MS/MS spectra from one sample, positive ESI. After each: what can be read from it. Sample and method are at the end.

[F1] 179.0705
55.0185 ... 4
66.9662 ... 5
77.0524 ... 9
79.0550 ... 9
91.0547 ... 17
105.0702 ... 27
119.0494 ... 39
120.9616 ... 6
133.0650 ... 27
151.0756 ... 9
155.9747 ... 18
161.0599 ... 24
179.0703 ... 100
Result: Ion formula C10H11O3+; adduct and structure open. Possibly formed in the source. Estimated probability 1.00. tR 167 s.
Assigned peaks: m/z 179.0703 C10H11O3+ (precursor); m/z 161.0599 C10H9O2+ loss of H2O; m/z 151.0756 C9H11O2+ loss of CO; m/z 133.0650 C9H9O+ loss of CH2O2; m/z 119.0494 C8H7O+ loss of C2H4O2; m/z 105.0702 C8H9+ loss of C2H2O3; m/z 91.0547 C7H7+ loss of C3H4O3; m/z 79.0550 C6H7+ loss of C4H4O3; m/z 55.0185 C3H3O+ loss of C7H8O2

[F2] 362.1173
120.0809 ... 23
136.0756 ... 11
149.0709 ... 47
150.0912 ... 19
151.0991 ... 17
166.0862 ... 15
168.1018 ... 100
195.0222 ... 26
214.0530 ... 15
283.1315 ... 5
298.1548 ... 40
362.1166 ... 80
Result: Tentative: Omeprazole sulfone (C17H19N3O4S, [M+H]+), COc1ccc2[nH]c(S(=O)(=O)Cc3ncc(C)c(OC)c3C)nc2c1, or a close isomer. Class: Benzimidazoles. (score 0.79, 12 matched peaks). tR 195 s.
Assigned peaks: m/z 362.1166 C17H20N3O4S+ (precursor); m/z 298.1548 C17H20N3O2+ loss of O2S; m/z 195.0222 C8H7N2O2S+ loss of C9H13NO2; m/z 168.1018 C9H14NO2+ loss of C8H6N2O2S; m/z 166.0862 C9H12NO2+ loss of C8H8N2O2S; m/z 151.0991 C9H13NO+•; m/z 150.0912 C9H12NO+; m/z 149.0709 C8H9N2O+; m/z 136.0756 C8H10NO+; m/z 120.0809 C8H10N+

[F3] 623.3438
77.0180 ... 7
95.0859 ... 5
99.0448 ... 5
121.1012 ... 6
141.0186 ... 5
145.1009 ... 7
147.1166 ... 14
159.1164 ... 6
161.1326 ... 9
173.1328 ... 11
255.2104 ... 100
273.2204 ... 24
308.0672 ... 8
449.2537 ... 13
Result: C33H51O11+; most likely C33H50O11 as [M+H]+. No structure assigned. Likely class: Steroids and steroid derivatives. Estimated probability 0.92. tR 275 s.
Assigned peaks: m/z 449.2537 C25H37O7+ loss of C8H14O4; m/z 255.2104 C19H27+; m/z 173.1328 C13H17+; m/z 161.1326 C12H17+; m/z 159.1164 C12H15+; m/z 147.1166 C11H15+; m/z 145.1009 C11H13+; m/z 141.0186 C6H5O4+; m/z 121.1012 C9H13+; m/z 99.0448 C5H7O2+; m/z 95.0859 C7H11+
Candidates for C33H50O11 [M+H]+, with the chance of each: CC1C2C(CC3C4CCC5CC(OC6OC(C(=O)O)C(O)C(O)C6O)CCC5(C)C4CCC32C)OC12CCC(C(=O)O)CO2 (in silico), p=14%; something else, p=86%

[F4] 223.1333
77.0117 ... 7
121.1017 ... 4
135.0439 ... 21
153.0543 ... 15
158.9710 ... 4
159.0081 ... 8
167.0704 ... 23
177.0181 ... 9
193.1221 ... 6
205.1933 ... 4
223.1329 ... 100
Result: Ion formula C13H19O3+; adduct and structure open. Estimated probability 0.97. tR 304 s.
Assigned peaks: m/z 223.1329 C13H19O3+ (precursor); m/z 193.1221 C12H17O2+ loss of CH2O; m/z 167.0704 C9H11O3+ loss of C4H8; m/z 153.0543 C8H9O3+ loss of C5H10; m/z 135.0439 C8H7O2+ loss of C5H12O; m/z 121.1017 C9H13+ loss of C4H6O3
Candidates for C13H18O3 [M+H]+, with the chance of each: pentyl 2-hydroxy-5-methylbenzoate, CCCCCOC(=O)c1cc(C)ccc1O, p=12%; 4-(2-methylbutoxymethyl)benzoic acid, CCC(C)COCc1ccc(C(=O)O)cc1, p=3%; something else, p=85%

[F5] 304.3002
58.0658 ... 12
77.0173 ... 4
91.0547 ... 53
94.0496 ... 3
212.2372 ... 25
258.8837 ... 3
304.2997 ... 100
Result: Ion formula C21H38N+; adduct and structure open. Likely class: Benzene and substituted derivatives. Estimated probability 1.00. tR 310 s.
Assigned peaks: m/z 304.2997 C21H38N+ (precursor); m/z 212.2372 C14H30N+ loss of C7H8; m/z 91.0547 C7H7+; m/z 58.0658 C3H8N+

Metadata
Organism: Homo sapiens
Mass spectrometer: Q Exactive
Clinical group: rheumatoid arthritis
Method: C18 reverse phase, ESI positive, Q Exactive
Time: visit T3
Extract: methanol-water (1:1)
Material: blood plasma
Treatment: anti-inflammatory diet
Data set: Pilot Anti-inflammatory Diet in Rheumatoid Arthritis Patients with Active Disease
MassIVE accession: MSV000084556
